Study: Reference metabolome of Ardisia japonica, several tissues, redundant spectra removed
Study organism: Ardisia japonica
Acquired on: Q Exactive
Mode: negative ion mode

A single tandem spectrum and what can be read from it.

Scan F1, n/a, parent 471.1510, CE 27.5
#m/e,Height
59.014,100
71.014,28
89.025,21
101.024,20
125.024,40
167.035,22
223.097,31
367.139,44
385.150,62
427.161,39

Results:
F1 (471.1510): Likely formula C21H28O12 ([M-H]-, ion C21H27O12-).
Peaks: 427.161 C20H27O10- (loss of CO2) | 385.150 C18H25O9- (loss of C3H2O3) | 367.139 C18H23O8- | 223.097 C12H15O4- | 167.035 C8H7O4- | 125.024 C6H5O3- | 101.024 C4H5O3- | 89.025 C3H5O3- | 71.014 C3H3O2- | 59.014 C2H3O2-
